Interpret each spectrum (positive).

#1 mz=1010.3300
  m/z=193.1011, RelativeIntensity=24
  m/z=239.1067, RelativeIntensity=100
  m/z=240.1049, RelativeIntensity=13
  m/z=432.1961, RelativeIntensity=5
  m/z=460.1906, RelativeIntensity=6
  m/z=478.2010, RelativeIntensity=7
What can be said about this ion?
Unknown. RT = 3.1 min

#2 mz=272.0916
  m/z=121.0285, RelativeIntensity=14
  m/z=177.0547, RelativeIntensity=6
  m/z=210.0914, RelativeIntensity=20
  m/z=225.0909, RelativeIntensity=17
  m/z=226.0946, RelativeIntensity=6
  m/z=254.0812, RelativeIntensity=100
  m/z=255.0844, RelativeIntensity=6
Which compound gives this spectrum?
C15H14NO4+; most likely C15H13NO4 as [M+H]+. No structure assigned. (p = 0.99). RT = 3.1 min.
Possible structures for C15H13NO4 [M+H]+ (probability): 3-(2-carboxyanilino)-2-methylbenzoic acid, Cc1c(Nc2ccccc2C(=O)O)cccc1C(=O)O, p=42%; not listed, p=58%

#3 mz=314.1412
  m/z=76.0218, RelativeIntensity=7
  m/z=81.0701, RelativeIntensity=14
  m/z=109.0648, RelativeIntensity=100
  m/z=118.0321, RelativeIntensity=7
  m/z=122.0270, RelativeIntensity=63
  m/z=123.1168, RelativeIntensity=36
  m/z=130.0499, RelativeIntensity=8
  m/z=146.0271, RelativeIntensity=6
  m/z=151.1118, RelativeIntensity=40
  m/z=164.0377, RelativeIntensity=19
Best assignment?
C15H24NO4S+; most likely C15H23NO4S as [M+H]+. No structure assigned. Class: Carboxylic acids and derivatives. (p = 0.91). RT = 3.1 min

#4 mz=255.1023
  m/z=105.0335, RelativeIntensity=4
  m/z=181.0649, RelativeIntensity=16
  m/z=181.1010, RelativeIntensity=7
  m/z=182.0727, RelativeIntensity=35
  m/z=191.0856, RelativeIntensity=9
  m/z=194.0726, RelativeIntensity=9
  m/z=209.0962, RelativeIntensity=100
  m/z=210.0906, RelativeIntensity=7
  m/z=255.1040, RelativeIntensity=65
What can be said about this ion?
Not annotated. RT = 3.1 min

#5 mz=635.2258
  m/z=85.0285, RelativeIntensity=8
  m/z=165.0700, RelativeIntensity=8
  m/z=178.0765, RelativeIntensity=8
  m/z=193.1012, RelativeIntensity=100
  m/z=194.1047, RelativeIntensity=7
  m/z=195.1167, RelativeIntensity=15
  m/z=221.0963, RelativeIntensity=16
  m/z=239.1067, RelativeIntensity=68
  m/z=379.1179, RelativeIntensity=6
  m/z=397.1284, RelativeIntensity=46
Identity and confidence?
No annotation. RT = 3.1 min

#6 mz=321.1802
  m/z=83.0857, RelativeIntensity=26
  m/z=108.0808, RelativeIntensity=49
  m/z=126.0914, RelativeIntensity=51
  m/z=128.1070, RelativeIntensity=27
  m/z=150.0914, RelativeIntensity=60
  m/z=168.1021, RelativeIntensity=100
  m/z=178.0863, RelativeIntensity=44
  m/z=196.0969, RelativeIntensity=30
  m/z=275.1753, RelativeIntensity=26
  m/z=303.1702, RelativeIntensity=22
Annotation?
C17H25N2O4+; most likely C17H24N2O4 as [M+H]+. No structure assigned. (p = 0.89). RT = 3.1 min

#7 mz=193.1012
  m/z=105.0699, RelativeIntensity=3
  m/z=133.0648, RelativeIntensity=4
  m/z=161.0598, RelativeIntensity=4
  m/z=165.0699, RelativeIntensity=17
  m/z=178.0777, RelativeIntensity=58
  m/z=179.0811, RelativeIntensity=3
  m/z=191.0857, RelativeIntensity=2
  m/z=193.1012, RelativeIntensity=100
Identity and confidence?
The ion is C15H13+. (p = 0.96). RT = 3.1 min

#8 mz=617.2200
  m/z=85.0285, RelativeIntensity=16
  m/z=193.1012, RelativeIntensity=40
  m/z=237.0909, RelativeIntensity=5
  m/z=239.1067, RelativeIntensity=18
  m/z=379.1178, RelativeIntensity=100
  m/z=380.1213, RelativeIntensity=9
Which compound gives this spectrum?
No confident match or formula. RT = 3.2 min

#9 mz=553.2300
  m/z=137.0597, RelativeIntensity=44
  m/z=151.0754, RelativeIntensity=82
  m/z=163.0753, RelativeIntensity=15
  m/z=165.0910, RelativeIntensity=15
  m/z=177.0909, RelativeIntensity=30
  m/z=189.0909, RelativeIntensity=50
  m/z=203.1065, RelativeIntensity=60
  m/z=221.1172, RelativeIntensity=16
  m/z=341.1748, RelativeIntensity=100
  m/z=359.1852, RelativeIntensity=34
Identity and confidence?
C27H37O12+; most likely C27H36O12 as [M+H]+. No structure assigned. (p = 0.99). RT = 3.2 min

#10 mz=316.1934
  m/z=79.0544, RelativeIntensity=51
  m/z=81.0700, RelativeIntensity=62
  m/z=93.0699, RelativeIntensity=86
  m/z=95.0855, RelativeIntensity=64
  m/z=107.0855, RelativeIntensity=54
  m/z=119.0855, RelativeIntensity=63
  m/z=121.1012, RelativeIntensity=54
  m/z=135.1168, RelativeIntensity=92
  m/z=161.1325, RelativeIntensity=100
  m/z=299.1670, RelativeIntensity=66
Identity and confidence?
The ion is C16H30NO3S+. (p = 0.99). RT = 3.2 min

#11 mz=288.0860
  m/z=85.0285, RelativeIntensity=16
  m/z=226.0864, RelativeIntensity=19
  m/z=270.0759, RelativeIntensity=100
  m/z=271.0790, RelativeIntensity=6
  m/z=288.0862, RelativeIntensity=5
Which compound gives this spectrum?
C15H14NO5+; most likely C15H13NO5 as [M+H]+. No structure assigned. (p = 0.77). RT = 3.2 min

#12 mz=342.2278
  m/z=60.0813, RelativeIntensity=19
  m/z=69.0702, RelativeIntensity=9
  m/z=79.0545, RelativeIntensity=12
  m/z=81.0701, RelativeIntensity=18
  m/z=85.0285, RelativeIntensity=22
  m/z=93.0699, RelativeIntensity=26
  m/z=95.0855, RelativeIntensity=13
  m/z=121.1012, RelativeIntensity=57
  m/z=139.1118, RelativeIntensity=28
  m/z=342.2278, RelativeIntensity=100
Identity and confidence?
The ion is C18H32NO5+. Another ion of the same compound would help confirm this. (p = 0.91). RT = 3.2 min

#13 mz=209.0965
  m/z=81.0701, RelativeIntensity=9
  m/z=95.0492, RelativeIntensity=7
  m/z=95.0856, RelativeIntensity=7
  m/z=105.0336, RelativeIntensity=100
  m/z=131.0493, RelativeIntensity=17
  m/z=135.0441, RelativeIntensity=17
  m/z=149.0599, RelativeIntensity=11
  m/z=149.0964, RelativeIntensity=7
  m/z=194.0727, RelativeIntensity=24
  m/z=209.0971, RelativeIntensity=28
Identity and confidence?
The ion is C15H13O+. May be an in-source fragment. (p = 0.99). RT = 3.3 min

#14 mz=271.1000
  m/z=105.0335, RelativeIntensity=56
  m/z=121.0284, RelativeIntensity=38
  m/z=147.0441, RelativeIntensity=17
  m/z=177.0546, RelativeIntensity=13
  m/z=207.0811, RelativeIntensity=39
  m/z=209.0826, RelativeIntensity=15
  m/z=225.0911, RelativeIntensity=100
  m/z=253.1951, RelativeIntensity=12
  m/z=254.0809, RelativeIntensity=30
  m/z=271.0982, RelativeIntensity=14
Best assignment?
No annotation. RT = 3.3 min

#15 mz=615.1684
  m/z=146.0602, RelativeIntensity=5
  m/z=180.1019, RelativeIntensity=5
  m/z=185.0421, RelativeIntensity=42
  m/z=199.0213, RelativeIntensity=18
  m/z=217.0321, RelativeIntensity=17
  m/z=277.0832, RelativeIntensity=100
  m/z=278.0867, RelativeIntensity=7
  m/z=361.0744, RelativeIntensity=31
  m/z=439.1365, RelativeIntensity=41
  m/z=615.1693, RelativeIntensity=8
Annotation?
C28H32NaO14+; most likely C28H32O14 as [M+Na]+. No structure assigned. Class: Benzene and substituted derivatives. (p = 0.98). RT = 3.3 min.
Possible structures for C28H32O14 [M+Na]+ (probability): CC(C(=O)OC1OC(CO)C(O)C(OC2OC(C(=O)O)C(O)C(O)C2O)C1O)c1cccc(C(=O)c2ccccc2)c1 (in silico), p=20%; not listed, p=80%

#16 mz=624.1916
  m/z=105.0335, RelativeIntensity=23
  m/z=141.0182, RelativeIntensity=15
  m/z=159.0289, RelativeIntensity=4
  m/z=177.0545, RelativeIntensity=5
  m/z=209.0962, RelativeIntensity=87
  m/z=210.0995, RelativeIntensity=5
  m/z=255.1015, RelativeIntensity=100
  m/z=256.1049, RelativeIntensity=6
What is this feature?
C28H34NO15+; most likely C28H30O15 as [M+NH4]+. No structure assigned. Class: Benzene and substituted derivatives. (p = 0.97). RT = 3.4 min

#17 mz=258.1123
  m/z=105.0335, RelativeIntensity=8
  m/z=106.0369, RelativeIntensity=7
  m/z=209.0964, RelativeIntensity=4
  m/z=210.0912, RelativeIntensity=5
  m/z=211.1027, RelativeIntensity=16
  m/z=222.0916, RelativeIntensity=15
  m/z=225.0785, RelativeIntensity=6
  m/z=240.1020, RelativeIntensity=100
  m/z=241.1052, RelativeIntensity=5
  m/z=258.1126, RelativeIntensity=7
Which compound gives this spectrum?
The ion is C15H16NO3+. (p = 1.00). RT = 3.4 min

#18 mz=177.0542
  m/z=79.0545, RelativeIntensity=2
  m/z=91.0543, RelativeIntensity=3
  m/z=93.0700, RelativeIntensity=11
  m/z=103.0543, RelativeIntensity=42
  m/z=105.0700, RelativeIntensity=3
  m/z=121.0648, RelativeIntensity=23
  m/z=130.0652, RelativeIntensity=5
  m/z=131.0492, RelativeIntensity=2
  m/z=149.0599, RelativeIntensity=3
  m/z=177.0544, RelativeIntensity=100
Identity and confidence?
The ion is C10H9O3+. May be an in-source fragment. (p = 1.00). RT = 3.4 min

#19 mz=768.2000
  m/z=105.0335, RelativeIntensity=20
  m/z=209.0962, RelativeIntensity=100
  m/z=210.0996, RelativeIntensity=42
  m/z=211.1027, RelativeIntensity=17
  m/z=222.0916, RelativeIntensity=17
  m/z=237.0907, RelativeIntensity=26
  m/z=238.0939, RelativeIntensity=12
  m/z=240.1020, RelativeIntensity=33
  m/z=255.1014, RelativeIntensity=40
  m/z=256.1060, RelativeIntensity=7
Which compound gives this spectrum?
Unassigned. RT = 3.4 min

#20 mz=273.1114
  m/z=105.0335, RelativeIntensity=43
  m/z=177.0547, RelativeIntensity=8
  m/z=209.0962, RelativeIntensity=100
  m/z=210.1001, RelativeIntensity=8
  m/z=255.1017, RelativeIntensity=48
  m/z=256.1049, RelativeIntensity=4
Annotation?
C16H17O4+; most likely C16H16O4 as [M+H]+. No structure assigned. (p = 0.96). RT = 3.4 min

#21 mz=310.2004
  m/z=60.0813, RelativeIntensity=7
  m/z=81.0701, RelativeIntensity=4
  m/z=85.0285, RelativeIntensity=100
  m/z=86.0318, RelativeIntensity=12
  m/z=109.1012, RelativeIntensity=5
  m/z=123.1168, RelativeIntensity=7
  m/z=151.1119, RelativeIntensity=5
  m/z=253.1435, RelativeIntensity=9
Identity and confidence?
The ion is C17H28NO4+. Class: Fatty Acyls. (p = 0.97). RT = 3.5 min

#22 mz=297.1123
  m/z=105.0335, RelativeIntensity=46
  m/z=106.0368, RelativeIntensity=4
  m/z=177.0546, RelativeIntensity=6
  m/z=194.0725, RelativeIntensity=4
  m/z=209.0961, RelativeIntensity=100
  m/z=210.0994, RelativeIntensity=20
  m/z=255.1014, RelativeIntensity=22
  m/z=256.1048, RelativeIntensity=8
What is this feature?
The ion is C18H17O4+. (p = 1.00). RT = 3.5 min

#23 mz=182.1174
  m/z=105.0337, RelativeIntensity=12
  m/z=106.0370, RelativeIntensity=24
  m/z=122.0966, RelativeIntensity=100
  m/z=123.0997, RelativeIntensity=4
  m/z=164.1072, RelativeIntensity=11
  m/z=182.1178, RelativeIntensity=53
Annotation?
The ion is C10H16NO2+. (p = 1.00). RT = 3.5 min

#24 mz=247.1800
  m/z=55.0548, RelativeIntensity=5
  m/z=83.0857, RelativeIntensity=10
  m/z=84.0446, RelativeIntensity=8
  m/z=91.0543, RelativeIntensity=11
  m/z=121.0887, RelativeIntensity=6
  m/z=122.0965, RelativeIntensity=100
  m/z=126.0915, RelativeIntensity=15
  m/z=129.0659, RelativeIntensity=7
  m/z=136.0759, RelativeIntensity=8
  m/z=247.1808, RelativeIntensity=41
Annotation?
The ion is C15H23N2O+. (p = 0.98). RT = 3.5 min

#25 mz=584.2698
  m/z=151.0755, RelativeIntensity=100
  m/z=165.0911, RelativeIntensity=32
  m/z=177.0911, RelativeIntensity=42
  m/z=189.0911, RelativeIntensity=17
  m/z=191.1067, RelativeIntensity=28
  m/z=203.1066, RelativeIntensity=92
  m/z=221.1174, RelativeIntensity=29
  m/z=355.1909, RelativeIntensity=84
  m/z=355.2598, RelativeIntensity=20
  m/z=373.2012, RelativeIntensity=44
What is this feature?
C28H42NO12+; most likely C28H38O12 as [M+NH4]+. No structure assigned. (p = 0.99). RT = 3.6 min

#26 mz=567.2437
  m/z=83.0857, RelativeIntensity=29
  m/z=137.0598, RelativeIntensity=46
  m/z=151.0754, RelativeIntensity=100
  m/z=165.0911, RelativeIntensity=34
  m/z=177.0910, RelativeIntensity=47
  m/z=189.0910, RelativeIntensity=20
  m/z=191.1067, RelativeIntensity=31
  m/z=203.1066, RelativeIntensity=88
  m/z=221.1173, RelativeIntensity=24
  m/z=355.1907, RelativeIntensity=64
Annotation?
C28H39O12+; most likely C28H38O12 as [M+H]+. No structure assigned. (p = 0.99). RT = 3.6 min

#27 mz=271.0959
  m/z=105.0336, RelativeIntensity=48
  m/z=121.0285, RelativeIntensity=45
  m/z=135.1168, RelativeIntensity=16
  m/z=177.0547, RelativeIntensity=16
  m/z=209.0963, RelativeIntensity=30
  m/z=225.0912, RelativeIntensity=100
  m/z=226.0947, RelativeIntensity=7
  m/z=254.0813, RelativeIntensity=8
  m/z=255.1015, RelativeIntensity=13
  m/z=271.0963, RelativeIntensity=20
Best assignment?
C16H15O4+; most likely C16H14O4 as [M+H]+. No structure assigned. Class: Benzene and substituted derivatives. (p = 0.98). RT = 3.7 min.
Possible structures for C16H14O4 [M+H]+ (probability): 2-[3-(2-hydroxybenzoyl)phenyl]propanoic acid, CC(C(=O)O)c1cccc(C(=O)c2ccccc2O)c1, p=24%; 2-[3-(4-hydroxybenzoyl)phenyl]propanoic acid, CC(C(=O)O)c1cccc(C(=O)c2ccc(O)cc2)c1, p=12%; 2-(3-benzoylphenyl)propaneperoxoic acid, CC(C(=O)OO)c1cccc(C(=O)c2ccccc2)c1, p=10%; 2-(3-benzoylphenoxy)propanoic acid, CC(Oc1cccc(C(=O)c2ccccc2)c1)C(=O)O, p=9%; 2-[3-(3-hydroxybenzoyl)phenyl]propanoic acid, CC(C(=O)O)c1cccc(C(=O)c2cccc(O)c2)c1, p=3%; not listed, p=42%

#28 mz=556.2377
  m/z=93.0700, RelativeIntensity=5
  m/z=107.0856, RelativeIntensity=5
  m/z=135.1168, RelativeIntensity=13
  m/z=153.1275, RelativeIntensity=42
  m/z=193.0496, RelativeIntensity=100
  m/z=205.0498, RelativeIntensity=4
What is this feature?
C26H38NO12+; most likely C26H34O12 as [M+NH4]+. No structure assigned. Class: Fatty Acyls. (p = 0.99). RT = 3.7 min

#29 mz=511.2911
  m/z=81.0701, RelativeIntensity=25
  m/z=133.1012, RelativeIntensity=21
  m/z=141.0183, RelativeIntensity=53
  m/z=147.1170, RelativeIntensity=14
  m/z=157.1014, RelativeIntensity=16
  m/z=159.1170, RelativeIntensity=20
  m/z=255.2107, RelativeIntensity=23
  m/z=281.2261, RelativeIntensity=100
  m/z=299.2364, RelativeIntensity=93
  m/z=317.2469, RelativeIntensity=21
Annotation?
C27H43O9+; most likely C27H42O9 as [M+H]+. No structure assigned. Class: Steroids and steroid derivatives. (p = 0.95). RT = 3.7 min

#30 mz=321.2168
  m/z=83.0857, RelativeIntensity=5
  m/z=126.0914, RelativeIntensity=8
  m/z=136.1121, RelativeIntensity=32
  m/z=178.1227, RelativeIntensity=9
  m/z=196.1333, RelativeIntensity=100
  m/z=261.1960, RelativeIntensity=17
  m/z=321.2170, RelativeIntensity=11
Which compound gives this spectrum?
Best ion formula, uncertain: C18H29N2O3+. (p = 0.81). RT = 3.7 min

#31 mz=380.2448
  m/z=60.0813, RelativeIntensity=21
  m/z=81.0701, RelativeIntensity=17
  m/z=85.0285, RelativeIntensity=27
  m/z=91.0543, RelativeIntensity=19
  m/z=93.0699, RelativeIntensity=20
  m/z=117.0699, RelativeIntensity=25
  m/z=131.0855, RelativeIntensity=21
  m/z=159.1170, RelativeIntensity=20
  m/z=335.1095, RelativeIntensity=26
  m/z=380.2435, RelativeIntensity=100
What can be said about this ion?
Level 3: CAR 14:4;O | C21H33NO5 | [M+H]+. The places of the oxygens and of any double bond are not determined. RT = 3.7 min

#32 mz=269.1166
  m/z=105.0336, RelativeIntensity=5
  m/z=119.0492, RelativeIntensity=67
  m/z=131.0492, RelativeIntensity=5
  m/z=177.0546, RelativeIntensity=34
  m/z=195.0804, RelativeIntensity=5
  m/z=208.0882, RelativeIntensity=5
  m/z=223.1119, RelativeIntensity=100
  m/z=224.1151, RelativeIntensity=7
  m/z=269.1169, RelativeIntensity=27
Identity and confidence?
The ion is C17H17O3+. Class: Benzene and substituted derivatives. (p = 1.00). RT = 3.7 min

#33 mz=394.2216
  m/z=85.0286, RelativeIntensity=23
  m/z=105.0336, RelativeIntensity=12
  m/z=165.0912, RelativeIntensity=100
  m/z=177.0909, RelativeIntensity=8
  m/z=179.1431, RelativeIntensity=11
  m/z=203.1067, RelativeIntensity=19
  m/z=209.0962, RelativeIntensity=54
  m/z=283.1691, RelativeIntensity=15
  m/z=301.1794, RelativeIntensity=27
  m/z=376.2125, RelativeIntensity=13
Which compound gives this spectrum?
C21H32NO6+; most likely C21H31NO6 as [M+H]+. No structure assigned. (p = 0.82). RT = 3.7 min

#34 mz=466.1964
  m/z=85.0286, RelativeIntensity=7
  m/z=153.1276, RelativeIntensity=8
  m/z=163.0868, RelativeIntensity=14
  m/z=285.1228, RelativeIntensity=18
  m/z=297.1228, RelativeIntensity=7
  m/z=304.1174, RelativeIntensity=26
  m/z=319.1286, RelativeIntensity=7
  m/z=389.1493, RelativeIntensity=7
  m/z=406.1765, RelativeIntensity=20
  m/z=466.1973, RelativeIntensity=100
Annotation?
C25H28N3O6+; most likely C25H27N3O6 as [M+H]+. No structure assigned. Class: Tetrapyrroles and derivatives. (p = 0.94). RT = 3.8 min.
Possible structures for C25H27N3O6 [M+H]+ (probability): Uroerythrin, C=CC1=C(C)C(=O)N=C1C=c1[nH]c(=Cc2[nH]c(O)c(C)c2CCC(=O)O)c(CCC(=O)O)c1C, p=29%; C=CC1=C(C)C(=Cc2[nH]c(C=C3NC(=O)C(C)=C3CCC(=O)O)c(CCC(=O)O)c2C)NC1=O, p=25%; not listed, p=46%

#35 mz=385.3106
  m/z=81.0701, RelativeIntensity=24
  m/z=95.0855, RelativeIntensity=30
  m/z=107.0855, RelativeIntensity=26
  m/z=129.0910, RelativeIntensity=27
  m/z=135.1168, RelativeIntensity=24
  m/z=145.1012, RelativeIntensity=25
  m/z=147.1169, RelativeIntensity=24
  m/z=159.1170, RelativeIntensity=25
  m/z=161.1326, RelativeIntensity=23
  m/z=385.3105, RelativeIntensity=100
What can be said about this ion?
The ion is C26H41O2+. Class: Steroids and steroid derivatives. (p = 1.00). RT = 3.8 min

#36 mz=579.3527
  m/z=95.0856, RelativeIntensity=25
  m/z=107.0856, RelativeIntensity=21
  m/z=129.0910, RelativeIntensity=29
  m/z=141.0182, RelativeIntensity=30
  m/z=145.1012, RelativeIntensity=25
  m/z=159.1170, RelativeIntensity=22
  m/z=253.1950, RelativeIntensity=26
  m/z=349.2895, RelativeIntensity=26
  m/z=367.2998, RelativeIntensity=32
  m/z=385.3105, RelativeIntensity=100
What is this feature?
The ion is C32H51O9+. Class: Steroids and steroid derivatives. (p = 0.99). RT = 3.8 min

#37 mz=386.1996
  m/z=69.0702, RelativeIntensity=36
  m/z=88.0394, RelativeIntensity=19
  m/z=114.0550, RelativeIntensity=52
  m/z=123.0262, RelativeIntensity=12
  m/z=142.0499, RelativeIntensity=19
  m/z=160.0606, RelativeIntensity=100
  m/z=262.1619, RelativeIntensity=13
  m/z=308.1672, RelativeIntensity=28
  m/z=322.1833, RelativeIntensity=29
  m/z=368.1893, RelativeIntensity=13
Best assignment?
Best ion formula, uncertain: C19H32NO5S+. (p = 0.81). RT = 3.8 min

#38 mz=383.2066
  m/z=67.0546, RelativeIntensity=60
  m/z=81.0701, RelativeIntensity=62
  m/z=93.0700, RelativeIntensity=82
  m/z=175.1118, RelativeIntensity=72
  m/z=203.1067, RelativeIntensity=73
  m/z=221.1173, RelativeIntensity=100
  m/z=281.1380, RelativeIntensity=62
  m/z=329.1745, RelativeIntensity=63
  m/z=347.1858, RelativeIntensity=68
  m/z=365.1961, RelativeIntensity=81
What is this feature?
The ion is C20H31O7+. (p = 0.93). RT = 3.8 min

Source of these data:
Source: Homo sapiens
Mass spectrometer: Q Exactive
Preparation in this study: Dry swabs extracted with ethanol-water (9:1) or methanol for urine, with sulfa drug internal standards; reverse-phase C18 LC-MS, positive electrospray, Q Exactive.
Sample metadata: extract: methanol; material: urine; clinical group: healthy; method: C18 positive ESI, Q Exactive
Project: Amerindians UrbanizationGradient
